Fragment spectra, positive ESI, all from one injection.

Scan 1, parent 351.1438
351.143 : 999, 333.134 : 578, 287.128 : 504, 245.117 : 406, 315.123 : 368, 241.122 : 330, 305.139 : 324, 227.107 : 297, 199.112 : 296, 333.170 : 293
The ion is C18H23O7+. Confidence 1.00. RT 5.1 min.
Peaks: m/z 199.112 C14H15O+; m/z 227.107 C15H15O2+; m/z 241.122 C16H17O2+; m/z 245.117 C15H17O3+; m/z 287.128 C17H19O4+ (loss of CH2O2 + H2O); m/z 305.139 C17H21O5+ (loss of CH2O2); m/z 315.123 C18H19O5+ (loss of 2 H2O); m/z 333.134 C18H21O6+ (loss of H2O); m/z 351.143 precursor

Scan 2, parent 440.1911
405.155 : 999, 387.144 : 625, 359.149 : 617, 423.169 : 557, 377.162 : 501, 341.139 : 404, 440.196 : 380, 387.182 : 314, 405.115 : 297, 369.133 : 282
Likely formula C21H26O9 ([M+NH4]+, ion C21H30NO9+). Confidence 0.94. RT 5.1 min.
Peaks: m/z 341.139 C20H21O5+ (loss of CH9NO4); m/z 359.149 C20H23O6+ (loss of CH7NO3); m/z 369.133 C21H21O6+ (loss of H9NO3); m/z 387.144 C21H23O7+ (loss of 2 H2O + NH3); m/z 405.155 C21H25O8+ (loss of H2O + NH3); m/z 440.196 precursor

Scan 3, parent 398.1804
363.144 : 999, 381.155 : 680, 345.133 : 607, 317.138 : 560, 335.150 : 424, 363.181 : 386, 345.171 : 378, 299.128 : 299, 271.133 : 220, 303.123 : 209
Likely formula C19H24O8 ([M+NH4]+, ion C19H28NO8+). Confidence 0.97. RT 5.1 min.
Peaks: m/z 271.133 C17H19O3+; m/z 299.128 C18H19O4+ (loss of CH9NO4); m/z 303.123 C17H19O5+ (loss of C2H9NO3); m/z 317.138 C18H21O5+ (loss of CH7NO3); m/z 335.150 C18H23O6+ (loss of CH5NO2); m/z 345.133 C19H21O6+ (loss of 2 H2O + NH3); m/z 363.144 C19H23O7+ (loss of H2O + NH3); m/z 381.155 C19H25O8+ (loss of NH3)

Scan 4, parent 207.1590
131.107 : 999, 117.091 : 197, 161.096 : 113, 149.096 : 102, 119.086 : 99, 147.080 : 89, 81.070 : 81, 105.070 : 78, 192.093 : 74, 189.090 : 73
Likely formula C10H22O4 ([M+H]+, ion C10H23O4+). Likely class: Organooxygen compounds. Confidence 0.99. RT 5.1 min.
Peaks: m/z 81.070 C6H9+; m/z 105.070 C8H9+; m/z 117.091 C6H13O2+ (loss of C4H10O2); m/z 119.086 C9H11+ (loss of CH12O4); m/z 131.107 C7H15O2+ (loss of C3H8O2)

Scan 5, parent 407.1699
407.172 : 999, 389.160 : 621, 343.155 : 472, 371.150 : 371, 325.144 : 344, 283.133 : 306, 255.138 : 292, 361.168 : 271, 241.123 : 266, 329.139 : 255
Likely formula C21H26O8 ([M+H]+, ion C21H27O8+). Likely class: Prenol lipids. Confidence 0.88. RT 5.1 min.
Peaks: m/z 241.123 C16H17O2+; m/z 255.138 C17H19O2+; m/z 283.133 C18H19O3+; m/z 325.144 C20H21O4+ (loss of CH6O4); m/z 329.139 C19H21O5+ (loss of C2H6O3); m/z 343.155 C20H23O5+ (loss of CH2O2 + H2O); m/z 371.150 C21H23O6+ (loss of 2 H2O); m/z 389.160 C21H25O7+ (loss of H2O); m/z 407.172 precursor

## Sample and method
Source given for the study: environmental samples
Mass spectrometer: Q Exactive
Preparation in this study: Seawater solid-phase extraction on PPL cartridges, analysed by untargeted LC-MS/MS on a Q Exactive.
Extract: PPL solid-phase extraction
Material: coastal sea water DOM
Data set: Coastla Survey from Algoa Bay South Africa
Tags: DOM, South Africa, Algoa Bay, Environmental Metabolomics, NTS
